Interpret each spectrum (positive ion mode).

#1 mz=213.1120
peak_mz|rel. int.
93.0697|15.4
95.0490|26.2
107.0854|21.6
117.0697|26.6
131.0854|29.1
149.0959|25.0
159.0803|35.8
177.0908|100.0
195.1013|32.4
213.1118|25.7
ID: Composition C11H17O4+; not identified further. Confidence 1.00. tR 3.6 min.
Assigned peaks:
  213.1118 precursor
  195.1013 C11H15O3+ loss of H2O
  177.0908 C11H13O2+ loss of 2 H2O
  159.0803 C11H11O+ loss of 3 H2O
  149.0959 C10H13O+ loss of CH2O2 + H2O
  131.0854 C10H11+ loss of CH6O4
  117.0697 C9H9+ loss of C2H8O4
  107.0854 C8H11+
  95.0490 C6H7O+
  93.0697 C7H9+

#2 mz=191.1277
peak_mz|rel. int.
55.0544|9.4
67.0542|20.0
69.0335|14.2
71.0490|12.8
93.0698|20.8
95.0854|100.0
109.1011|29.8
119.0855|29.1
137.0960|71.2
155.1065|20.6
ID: Likely formula C9H18O4 ([M+H]+, ion C9H19O4+). Confidence 0.93. tR 3.6 min.
Assigned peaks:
  155.1065 C9H15O2+ loss of 2 H2O
  137.0960 C9H13O+ loss of 3 H2O
  119.0855 C9H11+ loss of H8O4
  109.1011 C8H13+ loss of CH6O4
  95.0854 C7H11+ loss of C2H8O4
  93.0698 C7H9+ loss of C2H10O4
  71.0490 C4H7O+
  69.0335 C4H5O+
  67.0542 C5H7+
  55.0544 C4H7+

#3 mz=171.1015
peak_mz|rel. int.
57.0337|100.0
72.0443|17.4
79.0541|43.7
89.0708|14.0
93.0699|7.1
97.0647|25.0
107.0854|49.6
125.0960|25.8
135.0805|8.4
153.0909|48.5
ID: Composition C9H15O3+; not identified further. Confidence 1.00. tR 3.6 min.
Assigned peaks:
  153.0909 C9H13O2+ loss of H2O
  135.0805 C9H11O+ loss of 2 H2O
  125.0960 C8H13O+ loss of CH2O2
  107.0854 C8H11+ loss of CH2O2 + H2O
  97.0647 C6H9O+ loss of C3H6O2
  93.0699 C7H9+ loss of C2H6O3
  79.0541 C6H7+ loss of C3H8O3
  57.0337 C3H5O+

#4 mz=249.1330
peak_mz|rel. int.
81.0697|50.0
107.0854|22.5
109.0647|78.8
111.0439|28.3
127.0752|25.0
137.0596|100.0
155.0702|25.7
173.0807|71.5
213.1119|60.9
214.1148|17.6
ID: Likely formula C11H20O6 ([M+H]+, ion C11H21O6+). Confidence 0.91. tR 3.6 min.
Assigned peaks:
  213.1119 C11H17O4+ loss of 2 H2O
  173.0807 C8H13O4+ loss of C3H8O2
  155.0702 C8H11O3+ loss of C3H10O3
  137.0596 C8H9O2+
  127.0752 C7H11O2+
  111.0439 C6H7O2+
  109.0647 C7H9O+
  107.0854 C8H11+
  81.0697 C6H9+

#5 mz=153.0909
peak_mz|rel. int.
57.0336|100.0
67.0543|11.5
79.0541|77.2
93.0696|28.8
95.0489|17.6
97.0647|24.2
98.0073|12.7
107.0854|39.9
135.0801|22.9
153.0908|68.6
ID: Composition C9H13O2+; not identified further. Confidence 1.00. tR 3.7 min.
Assigned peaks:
  153.0908 precursor
  135.0801 C9H11O+ loss of H2O
  107.0854 C8H11+ loss of CH2O2
  97.0647 C6H9O+ loss of C3H4O
  95.0489 C6H7O+ loss of C3H6O
  93.0696 C7H9+ loss of C2H4O2
  79.0541 C6H7+ loss of C3H6O2
  67.0543 C5H7+ loss of C4H6O2
  57.0336 C3H5O+ loss of C6H8O

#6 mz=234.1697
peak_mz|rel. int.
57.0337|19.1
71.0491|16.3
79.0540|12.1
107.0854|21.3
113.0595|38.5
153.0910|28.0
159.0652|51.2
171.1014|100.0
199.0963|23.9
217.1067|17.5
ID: Likely formula C11H20O4 ([M+NH4]+, ion C11H24NO4+). Confidence 0.93. tR 3.7 min.
Assigned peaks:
  171.1014 C9H15O3+ loss of C2H9NO
  153.0910 C9H13O2+ loss of C2H11NO2
  113.0595 C6H9O2+
  107.0854 C8H11+
  79.0540 C6H7+
  71.0491 C4H7O+
  57.0337 C3H5O+

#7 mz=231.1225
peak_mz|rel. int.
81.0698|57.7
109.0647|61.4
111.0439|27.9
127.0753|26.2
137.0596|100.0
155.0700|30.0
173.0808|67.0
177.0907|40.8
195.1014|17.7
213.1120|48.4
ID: Ion formula probably C11H19O5+. Confidence 0.82. tR 3.7 min.
Assigned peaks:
  213.1120 C11H17O4+ loss of H2O
  195.1014 C11H15O3+ loss of 2 H2O
  177.0907 C11H13O2+ loss of 3 H2O
  173.0808 C8H13O4+ loss of C3H6O
  155.0700 C8H11O3+ loss of C3H8O2
  137.0596 C8H9O2+ loss of C3H10O3
  127.0753 C7H11O2+
  111.0439 C6H7O2+
  109.0647 C7H9O+
  81.0698 C6H9+

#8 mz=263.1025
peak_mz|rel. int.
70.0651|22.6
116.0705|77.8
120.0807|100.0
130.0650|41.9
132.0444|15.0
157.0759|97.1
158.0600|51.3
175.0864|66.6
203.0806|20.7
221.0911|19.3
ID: Likely formula C13H14N2O4 ([M+H]+, ion C13H15N2O4+). Confidence 0.71. tR 3.7 min.
Assigned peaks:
  221.0911 C11H13N2O3+ loss of C2H2O
  203.0806 C11H11N2O2+ loss of C2H4O2
  175.0864 C10H11N2O+ loss of C3H4O3
  158.0600 C10H8NO+
  157.0759 C10H9N2+
  132.0444 C8H6NO+
  130.0650 C9H8N+
  120.0807 C8H10N+
  116.0705 C5H10NO2+
  70.0651 C4H8N+
Candidates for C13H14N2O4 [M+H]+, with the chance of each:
  CC(=O)N1C(C(=O)O)CC2(O)c3ccccc3NC12 (0.16)
  none of these (0.84)

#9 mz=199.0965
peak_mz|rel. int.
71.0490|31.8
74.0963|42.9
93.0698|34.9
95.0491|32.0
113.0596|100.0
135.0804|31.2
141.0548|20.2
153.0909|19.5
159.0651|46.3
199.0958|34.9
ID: Composition C10H15O4+; not identified further. Confidence 0.99. tR 3.7 min.
Assigned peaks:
  199.0958 precursor
  159.0651 C7H11O4+ loss of C3H4
  153.0909 C9H13O2+ loss of CH2O2
  141.0548 C7H9O3+ loss of C3H6O
  135.0804 C9H11O+ loss of CH2O2 + H2O
  113.0596 C6H9O2+ loss of C4H6O2
  95.0491 C6H7O+
  93.0698 C7H9+
  71.0490 C4H7O+

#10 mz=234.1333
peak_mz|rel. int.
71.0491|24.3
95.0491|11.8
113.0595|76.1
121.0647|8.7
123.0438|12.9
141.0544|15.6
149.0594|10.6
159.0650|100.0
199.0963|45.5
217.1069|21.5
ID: Composition C10H20NO5+; not identified further. Confidence 1.00. tR 3.7 min.
Assigned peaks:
  217.1069 C10H17O5+ loss of NH3
  199.0963 C10H15O4+ loss of H2O + NH3
  159.0650 C7H11O4+ loss of C3H9NO
  149.0594 C9H9O2+ loss of CH11NO3
  141.0544 C7H9O3+ loss of C3H11NO2
  123.0438 C7H7O2+
  121.0647 C8H9O+
  113.0595 C6H9O2+
  95.0491 C6H7O+
  71.0491 C4H7O+

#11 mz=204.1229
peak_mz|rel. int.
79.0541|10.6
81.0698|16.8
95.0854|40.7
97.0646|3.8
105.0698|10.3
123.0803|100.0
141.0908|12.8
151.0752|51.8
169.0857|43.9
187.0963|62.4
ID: Composition C9H18NO4+; not identified further. Confidence 1.00. tR 3.7 min.
Assigned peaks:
  187.0963 C9H15O4+ loss of NH3
  169.0857 C9H13O3+ loss of H2O + NH3
  151.0752 C9H11O2+ loss of 2 H2O + NH3
  141.0908 C8H13O2+ loss of CH5NO2
  123.0803 C8H11O+ loss of CH7NO3
  105.0698 C8H9+ loss of CH9NO4
  95.0854 C7H11+
  81.0698 C6H9+
  79.0541 C6H7+

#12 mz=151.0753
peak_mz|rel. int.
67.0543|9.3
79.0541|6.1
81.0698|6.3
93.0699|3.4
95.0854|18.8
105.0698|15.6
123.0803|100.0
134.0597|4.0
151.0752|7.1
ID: Composition C9H11O2+; not identified further. Confidence 1.00. tR 3.7 min.
Assigned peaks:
  151.0752 precursor
  123.0803 C8H11O+ loss of CO
  105.0698 C8H9+ loss of CH2O2
  95.0854 C7H11+ loss of C2O2
  81.0698 C6H9+ loss of C3H2O2
  79.0541 C6H7+ loss of C3H4O2
  67.0543 C5H7+ loss of C4H4O2

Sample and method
Organism: Mus musculus
Instrument: Q Exactive
Material: blood serum
Genotype: Baat knockout
Extract: 70% methanol
Dataset: BAAT knockout mouse metabolome
